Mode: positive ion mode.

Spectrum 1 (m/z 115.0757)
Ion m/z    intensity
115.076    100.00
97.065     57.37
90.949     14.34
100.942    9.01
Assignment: Ion C6H11O2+, likely [M+H]+ of C6H10O2; structure open. Confidence 0.94. It comes off at 91 s.
Possible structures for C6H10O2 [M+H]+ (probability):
- Caprolactone, O=C1CCCCCO1, p=0.23
- Gamma-Caprolactone, CCC1CCC(=O)O1, p=0.08
- Cyclopentanecarboxylic acid, O=C(O)C1CCCC1, p=0.05
- something else, p=0.64

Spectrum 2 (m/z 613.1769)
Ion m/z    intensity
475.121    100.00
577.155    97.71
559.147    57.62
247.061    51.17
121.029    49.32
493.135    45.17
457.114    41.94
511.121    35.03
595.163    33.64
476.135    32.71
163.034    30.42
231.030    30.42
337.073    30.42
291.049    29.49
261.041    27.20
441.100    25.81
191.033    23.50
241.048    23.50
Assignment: Peaks explained: 577.155 C27H29O14+, 559.147 C27H27O13+, 475.121 C23H23O11+, 247.061 C13H11O5+. Ion C27H33O16+, likely [M+H]+ of C27H32O16; structure open. Confidence 0.93. It comes off at 92 s.
Possible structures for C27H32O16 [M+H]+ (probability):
- O=C(CC(=O)c1c(O)c(C2OC(CO)C(O)C(O)C2O)c(O)c(C2OC(CO)C(O)C(O)C2O)c1O)c1ccc(O)cc1, p=0.24
- Hydroxysafflor Yellow A, O=C1C(=C(O)C=Cc2ccc(O)cc2)C(O)=C(C2OC(CO)C(O)C(O)C2O)C(=O)C1(O)C1OC(CO)C(O)C(O)C1O, p=0.15
- O=C1CC(O)(c2ccc(O)cc2)Oc2c1c(O)c(C1OC(CO)C(O)C(O)C1O)c(O)c2C1OC(CO)C(O)C(O)C1O, p=0.13
- something else, p=0.48

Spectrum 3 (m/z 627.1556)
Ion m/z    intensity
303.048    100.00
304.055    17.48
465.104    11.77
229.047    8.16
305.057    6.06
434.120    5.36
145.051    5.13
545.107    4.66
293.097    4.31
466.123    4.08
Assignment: Fragment formulas: 545.107 C22H25O16+, 303.048 C15H11O7+, 293.097 C22H13O+, 229.047 C13H9O4+. Ion C27H31O17+, likely [M+H]+ of C27H30O17; structure open. Confidence 0.88. It comes off at 122 s.
Possible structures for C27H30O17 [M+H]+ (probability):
- q-Gal-glu, O=c1c(OC2OC(CO)C(O)C(O)C2O)c(-c2ccc(O)c(O)c2)oc2cc(OC3OC(CO)C(O)C(O)C3O)cc(O)c12, p=0.41
- Quercetin-3,4'-O-di-beta-glucoside, O=c1c(OC2OC(CO)C(O)C(O)C2O)c(-c2ccc(OC3OC(CO)C(O)C(O)C3O)c(O)c2)oc2cc(O)cc(O)c12, p=0.08
- Linocinamarin, O=c1c(OC2OC(CO)C(O)C(O)C2O)c(-c2ccc(O)cc2)oc2c(OC3OC(CO)C(O)C(O)C3O)c(O)cc(O)c12, p=0.07
- Quercetin 3-gentiobioside, O=c1c(OC2OC(COC3OC(CO)C(O)C(O)C3O)C(O)C(O)C2O)c(-c2ccc(O)c(O)c2)oc2cc(O)cc(O)c12, p=0.04
- something else, p=0.40

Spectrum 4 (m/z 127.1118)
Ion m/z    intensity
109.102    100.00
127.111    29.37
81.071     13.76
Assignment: Fragments: 109.102 C8H13+, 81.071 C6H9+. Composition C8H15O+; not identified further. Confidence 0.99. It comes off at 133 s.

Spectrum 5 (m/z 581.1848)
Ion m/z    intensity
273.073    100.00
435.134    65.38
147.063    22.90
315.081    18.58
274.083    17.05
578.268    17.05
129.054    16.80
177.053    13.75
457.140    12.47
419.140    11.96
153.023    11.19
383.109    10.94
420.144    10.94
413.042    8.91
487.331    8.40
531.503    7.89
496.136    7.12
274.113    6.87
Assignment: Peaks explained: 383.109 C21H19O7+, 273.073 C15H13O5+, 177.053 C10H9O3+, 129.054 C6H9O3+. Composition C27H33O14+; not identified further. Class: Flavonoids. Confidence 0.99. It comes off at 154 s.

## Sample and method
Species: Citrus sinensis
MS platform: maXis 4G
Material: leaf
Extract: ethanol (100%)
Data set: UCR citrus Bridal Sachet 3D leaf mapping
Keywords: citrus, orange, HLB, greening, leaf
